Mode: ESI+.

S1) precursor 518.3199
m/z: 86.096; Int: 5 = C5H12N+ / m/z: 104.105; Int: 28 = C5H14NO+ / m/z: 105.108; Int: 2 / m/z: 146.980; Int: 6 / m/z: 184.072; Int: 4 / m/z: 313.271; Int: 8 = C19H37O3+ / m/z: 459.245; Int: 52 = C21H41NaO7P+ loss of C3H9N / m/z: 460.251; Int: 8 / m/z: 478.331; Int: 3 / m/z: 495.806; Int: 2
m/z: 515.316; Int: 15 / m/z: 515.812; Int: 10 / m/z: 516.319; Int: 5 / m/z: 518.320; Int: 100 = C24H50NNaO7P+ precursor
[M+Na]+ of C24H50NO7P. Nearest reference: LPC 16:0; the fit is partial. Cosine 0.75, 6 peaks. RT = 7.5 min

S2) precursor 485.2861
m/z: 155.009; Int: 3 = C3H8O5P+ / m/z: 173.019; Int: 2 = C3H10O6P+ / m/z: 247.055; Int: 3 / m/z: 313.271; Int: 100 = C19H37O3+ / m/z: 314.274; Int: 21 / m/z: 393.239; Int: 4 / m/z: 449.264; Int: 11 = C22H42O7P+ loss of 2 H2O / m/z: 467.276; Int: 9 / m/z: 468.280; Int: 3
C22H45O9P, seen as [M+H]+: LPG 16:0. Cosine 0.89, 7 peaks. RT = 8.0 min

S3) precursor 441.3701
m/z: 95.084; Int: 17 = C7H11+ / m/z: 121.100; Int: 13 = C9H13+ / m/z: 135.114; Int: 14 / m/z: 149.132; Int: 16 = C11H17+ / m/z: 159.116; Int: 12 = C12H15+ / m/z: 161.131; Int: 13 / m/z: 193.154; Int: 13 / m/z: 203.177; Int: 16 = C15H23+ / m/z: 215.176; Int: 12 / m/z: 247.202; Int: 11
m/z: 261.221; Int: 10 = C18H29O+ / m/z: 423.360; Int: 39 = C30H47O+ loss of H2O / m/z: 424.363; Int: 11 / m/z: 441.372; Int: 100 = C30H49O2+ precursor
Ion formula C30H49O2+; adduct and structure open. Estimated probability 0.95. RT = 8.2 min

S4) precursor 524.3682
m/z: 124.999; Int: 4 / m/z: 184.071; Int: 100 / m/z: 185.074; Int: 7 / m/z: 339.290; Int: 6 = C21H39O3+ / m/z: 506.356; Int: 2 / m/z: 522.348; Int: 3 / m/z: 524.369; Int: 47 = C26H55NO7P+ precursor
Ion formula C26H55NO7P+; adduct and structure open. Estimated probability 1.00. RT = 8.3 min

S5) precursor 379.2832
m/z: 81.070; Int: 5 = C6H9+ / m/z: 85.103; Int: 6 = C6H13+ / m/z: 123.044; Int: 92 = C7H7O2+ / m/z: 137.060; Int: 5 = C8H9O2+ / m/z: 221.151; Int: 7 / m/z: 263.194; Int: 7 / m/z: 325.119; Int: 6 / m/z: 333.277; Int: 17 = C22H37O2+ loss of CH2O2 / m/z: 361.222; Int: 9 / m/z: 361.270; Int: 100 = C23H37O3+ loss of H2O
m/z: 362.235; Int: 5 / m/z: 362.278; Int: 28 / m/z: 377.264; Int: 7 / m/z: 379.284; Int: 64 = C23H39O4+ precursor
Likely formula C23H38O4 ([M+H]+, ion C23H39O4+). Estimated probability 0.94. RT = 8.4 min.
Chance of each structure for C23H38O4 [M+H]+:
17-(3,5-dihydroxyphenyl)heptadecanoic acid, O=C(O)CCCCCCCCCCCCCCCCc1cc(O)cc(O)c1 (in silico) (0.10)
none of these (0.90)

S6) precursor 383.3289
m/z: 81.068; Int: 5 / m/z: 95.085; Int: 6 = C7H11+ / m/z: 121.101; Int: 7 = C9H13+ / m/z: 135.116; Int: 6 = C10H15+ / m/z: 161.131; Int: 21 = C12H17+ / m/z: 163.146; Int: 37 = C12H19+ / m/z: 175.143; Int: 9 / m/z: 177.162; Int: 13 = C13H21+ / m/z: 187.147; Int: 6 = C14H19+ / m/z: 189.167; Int: 8
m/z: 215.176; Int: 10 / m/z: 221.188; Int: 7 = C15H25O+ / m/z: 365.318; Int: 20 = C27H41+ loss of H2O / m/z: 383.329; Int: 100 = C27H43O+ precursor
Ion formula C27H43O+; adduct and structure open. Estimated probability 1.00. RT = 8.6 min

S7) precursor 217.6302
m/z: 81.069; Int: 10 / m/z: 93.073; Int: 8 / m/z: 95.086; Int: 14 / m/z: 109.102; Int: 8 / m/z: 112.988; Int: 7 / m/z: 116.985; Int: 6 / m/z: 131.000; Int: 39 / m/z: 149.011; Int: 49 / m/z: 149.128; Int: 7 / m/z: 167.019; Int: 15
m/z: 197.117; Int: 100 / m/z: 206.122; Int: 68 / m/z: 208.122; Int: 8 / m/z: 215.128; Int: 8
Unknown. RT = 9.1 min

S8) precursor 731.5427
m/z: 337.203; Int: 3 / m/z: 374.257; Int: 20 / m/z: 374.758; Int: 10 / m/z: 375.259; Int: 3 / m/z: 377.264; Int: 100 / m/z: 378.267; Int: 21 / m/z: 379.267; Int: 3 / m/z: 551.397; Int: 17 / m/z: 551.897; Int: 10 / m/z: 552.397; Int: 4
Ion formula C42H76NaO8+; adduct and structure open. Estimated probability 0.99. RT = 9.2 min

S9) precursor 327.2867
m/z: 81.069; Int: 20 = C6H9+ / m/z: 83.084; Int: 32 = C6H11+ / m/z: 95.084; Int: 22 = C7H11+ / m/z: 97.100; Int: 45 = C7H13+ / m/z: 111.115; Int: 26 = C8H15+ / m/z: 123.115; Int: 24 = C9H15+ / m/z: 125.130; Int: 19 / m/z: 149.129; Int: 17 / m/z: 245.224; Int: 51 = C18H29+ loss of C2H10O3 / m/z: 263.235; Int: 100 = C18H31O+ loss of C2H8O2
m/z: 264.237; Int: 20 / m/z: 281.245; Int: 100 = C18H33O2+ loss of C2H6O / m/z: 282.248; Int: 21 / m/z: 327.287; Int: 46 = C20H39O3+ precursor
Ion formula C20H39O3+; adduct and structure open. Estimated probability 0.94. RT = 9.6 min

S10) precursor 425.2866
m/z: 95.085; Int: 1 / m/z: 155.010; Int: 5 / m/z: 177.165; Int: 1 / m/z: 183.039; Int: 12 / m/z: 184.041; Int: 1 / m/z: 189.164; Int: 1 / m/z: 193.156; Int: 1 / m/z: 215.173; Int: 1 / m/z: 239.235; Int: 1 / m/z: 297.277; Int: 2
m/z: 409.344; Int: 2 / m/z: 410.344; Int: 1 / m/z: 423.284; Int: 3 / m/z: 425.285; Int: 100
Not annotated. RT = 9.9 min

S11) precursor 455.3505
m/z: 121.098; Int: 19 / m/z: 133.102; Int: 12 = C10H13+ / m/z: 161.128; Int: 12 / m/z: 163.146; Int: 13 / m/z: 177.162; Int: 12 = C13H21+ / m/z: 189.160; Int: 15 / m/z: 191.176; Int: 21 / m/z: 197.103; Int: 16 / m/z: 201.165; Int: 22 = C15H21+ / m/z: 203.176; Int: 51
m/z: 409.345; Int: 100 = C29H45O+ loss of CH2O2 / m/z: 410.368; Int: 18 / m/z: 437.340; Int: 44 = C30H45O2+ loss of H2O / m/z: 455.354; Int: 53 = C30H47O3+ precursor
Ion formula C30H47O3+; adduct and structure open. Estimated probability 1.00. RT = 10.0 min.
Chance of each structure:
Hederagenin, CC1(C)CCC2(C(=O)O)CCC3(C)C(=CCC4C5(C)CCC(O)C(C)(CO)C5CCC43C)C2C1 as [M+H-H2O]+ (0.26)
CC1CCC2(C(=O)O)CCC3(C)C(=CCC4C5(C)CC(=O)CC(C)(C)C5CCC43C)C2C1C as [M+H]+ (0.10)
C=C(C)C1CCC2(C)C(CC=C3C4C(C)C(C)CCC4(C(=O)O)CCC32C)C1(C)CCC=O as [M+H]+ (0.04)
3-Hydroxy-11-ursen-28,13-olide, CC1CCC23CCC4(C)C5(C)CCC6C(C)(C)C(O)CCC6(C)C5C=CC4(OC2=O)C3C1C as [M+H]+ (0.04)
none of these (0.56)

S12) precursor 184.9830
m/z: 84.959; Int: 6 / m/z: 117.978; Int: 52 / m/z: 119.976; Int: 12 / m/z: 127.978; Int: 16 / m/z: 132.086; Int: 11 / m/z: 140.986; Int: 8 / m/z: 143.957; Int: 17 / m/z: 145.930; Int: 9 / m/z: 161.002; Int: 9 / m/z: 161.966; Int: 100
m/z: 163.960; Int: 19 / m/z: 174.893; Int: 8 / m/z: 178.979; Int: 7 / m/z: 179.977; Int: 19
Unknown. RT = 10.3 min

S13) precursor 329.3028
m/z: 83.085; Int: 27 = C6H11+ / m/z: 97.064; Int: 8 = C6H9O+ / m/z: 111.116; Int: 8 = C8H15+ / m/z: 121.101; Int: 13 = C9H13+ / m/z: 135.113; Int: 11 / m/z: 149.130; Int: 16 / m/z: 165.165; Int: 9 = C12H21+ / m/z: 167.140; Int: 12 / m/z: 189.001; Int: 8 / m/z: 247.240; Int: 17 = C18H31+ loss of C2H10O3
m/z: 265.252; Int: 19 = C18H33O+ loss of C2H8O2 / m/z: 266.253; Int: 8 / m/z: 311.292; Int: 100 = C20H39O2+ loss of H2O / m/z: 312.295; Int: 39
Likely formula C20H40O3 ([M+H]+, ion C20H41O3+). Estimated probability 0.95. RT = 10.4 min.
Chance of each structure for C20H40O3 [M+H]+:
ethyl 12-hydroxyoctadecanoate, CCCCCCC(O)CCCCCCCCCCC(=O)OCC (0.09)
ethyl 10-hydroxyoctadecanoate, CCCCCCCCC(O)CCCCCCCCC(=O)OCC (0.07)
ethyl 9-hydroxyoctadecanoate, CCCCCCCCCC(O)CCCCCCCC(=O)OCC (0.06)
none of these (0.78)

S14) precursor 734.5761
m/z: 184.071; Int: 5 / m/z: 264.266; Int: 9 = C18H34N+ / m/z: 270.277; Int: 5 = C17H36NO+ / m/z: 282.279; Int: 23 = C18H36NO+ / m/z: 283.282; Int: 9 / m/z: 300.287; Int: 8 = C18H38NO2+ / m/z: 318.294; Int: 5 / m/z: 536.493; Int: 6 / m/z: 554.511; Int: 32 = C34H68NO4+ / m/z: 555.518; Int: 13 = C38H67O2+
m/z: 572.523; Int: 100 = C34H70NO5+ / m/z: 573.529; Int: 31 / m/z: 732.552; Int: 5 / m/z: 734.574; Int: 11 = C40H80NO10+ precursor
Likely formula C40H79NO10 ([M+H]+, ion C40H80NO10+). Estimated probability 0.97. RT = 11.8 min

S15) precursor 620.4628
m/z: 109.101; Int: 4 / m/z: 155.009; Int: 3 / m/z: 183.173; Int: 5 = C12H23O+ / m/z: 257.208; Int: 100 = C15H29O3+ / m/z: 258.209; Int: 12 / m/z: 266.281; Int: 5 / m/z: 279.267; Int: 4 = C19H35O+ / m/z: 364.258; Int: 33 = C18H39NO4P+ / m/z: 365.268; Int: 8 / m/z: 380.217; Int: 11 = C17H35NO6P+
m/z: 479.445; Int: 31 = C31H59O3+ / m/z: 480.445; Int: 11 / m/z: 617.408; Int: 5 / m/z: 620.464; Int: 59 = C33H67NO7P+ precursor
Likely formula C33H66NO7P ([M+H]+, ion C33H67NO7P+). Estimated probability 0.96. RT = 12.3 min

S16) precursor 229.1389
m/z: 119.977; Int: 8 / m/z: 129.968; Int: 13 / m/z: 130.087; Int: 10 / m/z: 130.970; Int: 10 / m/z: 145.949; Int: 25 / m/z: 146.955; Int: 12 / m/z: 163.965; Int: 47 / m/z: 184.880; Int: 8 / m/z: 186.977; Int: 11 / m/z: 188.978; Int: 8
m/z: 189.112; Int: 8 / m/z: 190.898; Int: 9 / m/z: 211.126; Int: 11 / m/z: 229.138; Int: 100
Unassigned. RT = 12.3 min

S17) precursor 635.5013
m/z: 131.082; Int: 4 / m/z: 159.113; Int: 9 / m/z: 187.148; Int: 6 = C14H19+ / m/z: 213.159; Int: 4 / m/z: 227.179; Int: 4 = C17H23+ / m/z: 245.154; Int: 5 = C16H21O2+ / m/z: 247.167; Int: 8 = C16H23O2+ / m/z: 259.167; Int: 7 = C17H23O2+ / m/z: 261.184; Int: 9 = C17H25O2+ / m/z: 353.241; Int: 8
m/z: 355.261; Int: 65 = C24H35O2+ / m/z: 356.269; Int: 10 / m/z: 357.272; Int: 4 / m/z: 635.502; Int: 100 = C42H67O4+ precursor
The ion is best explained as C42H67O4+. RT = 12.6 min

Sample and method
Organism or sample type: Mus musculus
MS platform: maXis
Study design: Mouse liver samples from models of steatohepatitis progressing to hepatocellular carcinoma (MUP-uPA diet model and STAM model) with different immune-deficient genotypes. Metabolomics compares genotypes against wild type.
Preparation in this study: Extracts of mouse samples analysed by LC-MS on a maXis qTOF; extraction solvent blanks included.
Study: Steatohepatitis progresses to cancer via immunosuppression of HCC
Tags: HCC, NAFLD, NASH
MassIVE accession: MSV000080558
